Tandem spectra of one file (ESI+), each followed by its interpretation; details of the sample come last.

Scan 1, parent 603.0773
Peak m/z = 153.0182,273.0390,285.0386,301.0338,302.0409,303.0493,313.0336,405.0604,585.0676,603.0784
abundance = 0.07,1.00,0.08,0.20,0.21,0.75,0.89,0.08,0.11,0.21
ion = C7H5O4+,C14H9O6+,C15H9O6+,C15H9O7+,C15H10O7+•,C15H11O7+,C16H9O7+,C22H13O8+,C30H17O13+ (loss of H2O),C30H19O14+ precursor
Result: Ion formula C30H19O14+; adduct and structure open. Class: Flavonoids. Confidence 0.99. RT = 409 s

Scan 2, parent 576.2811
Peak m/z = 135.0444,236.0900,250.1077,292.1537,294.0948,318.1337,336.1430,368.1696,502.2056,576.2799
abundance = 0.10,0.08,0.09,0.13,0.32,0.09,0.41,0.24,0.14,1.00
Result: No confident match or formula. RT = 367 s

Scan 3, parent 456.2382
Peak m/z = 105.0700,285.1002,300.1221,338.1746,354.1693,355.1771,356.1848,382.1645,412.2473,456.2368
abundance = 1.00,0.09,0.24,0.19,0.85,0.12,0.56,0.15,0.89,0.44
ion = C8H9+,-,C17H18NO4+,C21H24NO3+,C21H24NO4+,C21H25NO4+•,C21H26NO4+,C22H24NO5+ (loss of C4H10O),C25H34NO4+ (loss of CO2),C26H34NO6+ precursor
Result: Formula only (level 4): ion C26H34NO6+; adduct uncertain. RT = 384 s

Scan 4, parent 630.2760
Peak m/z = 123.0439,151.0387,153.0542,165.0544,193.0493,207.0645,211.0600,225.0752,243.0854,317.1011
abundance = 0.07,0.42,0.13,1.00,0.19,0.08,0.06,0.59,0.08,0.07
ion = C7H7O2+,C8H7O3+,C8H9O3+,C9H9O3+,C10H9O4+,C11H11O4+,C10H11O5+,C11H13O5+,C11H15O6+,C17H17O6+
Result: C29H44NO14+; most likely C29H40O14 as [M+NH4]+. No structure assigned. Class: Prenol lipids. This ion alone may not settle the call. Confidence 0.91. RT = 361 s

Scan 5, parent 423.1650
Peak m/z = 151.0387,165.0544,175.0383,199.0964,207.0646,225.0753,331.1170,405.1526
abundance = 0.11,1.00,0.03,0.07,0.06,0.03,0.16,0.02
ion = C8H7O3+,C9H9O3+,-,C10H15O4+,C11H11O4+,-,C18H19O6+ (loss of C3H8O3),-
Result: Ion formula C21H27O9+; adduct and structure open. Class: Prenol lipids. Confidence 0.94. RT = 346 s

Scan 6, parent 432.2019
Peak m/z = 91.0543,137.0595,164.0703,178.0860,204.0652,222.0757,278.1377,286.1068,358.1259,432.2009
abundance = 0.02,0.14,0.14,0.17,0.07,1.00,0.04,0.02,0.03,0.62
ion = -,C8H9O2+,C9H10NO2+,C10H12NO2+,C11H10NO3+,C11H12NO4+,-,-,-,C23H30NO7+ precursor
Result: Ion formula C23H30NO7+; adduct and structure open. Confidence 0.94. RT = 435 s

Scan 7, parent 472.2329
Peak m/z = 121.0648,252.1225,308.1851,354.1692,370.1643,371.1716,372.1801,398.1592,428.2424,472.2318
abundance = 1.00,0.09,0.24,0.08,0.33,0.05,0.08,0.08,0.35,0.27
ion = C8H9O+,C13H18NO4+,C17H26NO4+,C21H24NO4+,C21H24NO5+,-,C21H26NO5+,C22H24NO6+ (loss of C4H10O),C25H34NO5+ (loss of CO2),C26H34NO7+ precursor
Result: The ion is best explained as C26H34NO7+. RT = 348 s

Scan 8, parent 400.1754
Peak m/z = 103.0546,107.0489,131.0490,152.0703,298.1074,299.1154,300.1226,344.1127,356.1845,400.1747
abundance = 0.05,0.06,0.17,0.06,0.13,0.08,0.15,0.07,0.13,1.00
ion = C8H7+,C7H7O+,C9H7O+,C8H10NO2+,C17H16NO4+,C17H17NO4+•,C17H18NO4+,C18H18NO6+ (loss of C4H8),C21H26NO4+ (loss of CO2),C22H26NO6+ precursor
Result: Best ion formula, uncertain: C22H26NO6+. Confidence 0.76. RT = 335 s

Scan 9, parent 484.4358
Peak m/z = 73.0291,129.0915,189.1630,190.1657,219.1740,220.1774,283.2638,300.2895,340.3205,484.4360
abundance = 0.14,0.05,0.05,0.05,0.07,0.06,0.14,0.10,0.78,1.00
ion = C3H5O2+,C7H13O2+,C14H21+,-,C15H23O+,-,C18H35O2+,C18H38NO2+,C21H42NO2+,C29H58NO4+ precursor
Result: Ion formula C29H58NO4+; adduct and structure open. Class: Fatty Acyls. Confidence 0.92. RT = 451 s

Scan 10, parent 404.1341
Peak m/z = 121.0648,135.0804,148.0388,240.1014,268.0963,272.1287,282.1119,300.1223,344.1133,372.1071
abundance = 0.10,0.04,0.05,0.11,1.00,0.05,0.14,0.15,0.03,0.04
ion = C8H9O+,-,C8H6NO2+,C15H14NO2+,C16H14NO3+,C16H18NO3+,C17H16NO3+,C17H18NO4+,-,C19H18NO7+ (loss of CH4O)
Result: Best ion formula, uncertain: C20H22NO8+. Confidence 0.61. RT = 402 s

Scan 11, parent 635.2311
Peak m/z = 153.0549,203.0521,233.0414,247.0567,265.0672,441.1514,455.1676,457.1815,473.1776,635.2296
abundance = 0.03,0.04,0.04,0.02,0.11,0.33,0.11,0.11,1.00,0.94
ion = -,-,-,-,C11H14NaO6+,C22H26NaO8+,C23H28NaO8+,C23H30NaO8+,C23H30NaO9+,C29H40NaO14+ precursor
Result: C29H40NaO14+; most likely C29H40O14 as [M+Na]+. No structure assigned. Class: Prenol lipids. Confidence 0.98. RT = 361 s

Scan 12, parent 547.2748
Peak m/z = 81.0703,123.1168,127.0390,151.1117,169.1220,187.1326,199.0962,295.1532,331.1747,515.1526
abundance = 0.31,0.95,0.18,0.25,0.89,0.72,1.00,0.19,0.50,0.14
ion = C6H9+,C9H15+,C6H7O3+,C10H15O+,C10H17O2+,C10H19O3+,C10H15O4+,C16H23O5+,C16H27O7+,-
Result: C26H43O12+; most likely C26H42O12 as [M+H]+. No structure assigned. Class: Prenol lipids. Confidence 0.93. RT = 339 s

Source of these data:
Organism: Olea europaea
Mass spectrometer: Orbitrap Fusion
Material: stem
Setting: botanical garden, adult live plants
Data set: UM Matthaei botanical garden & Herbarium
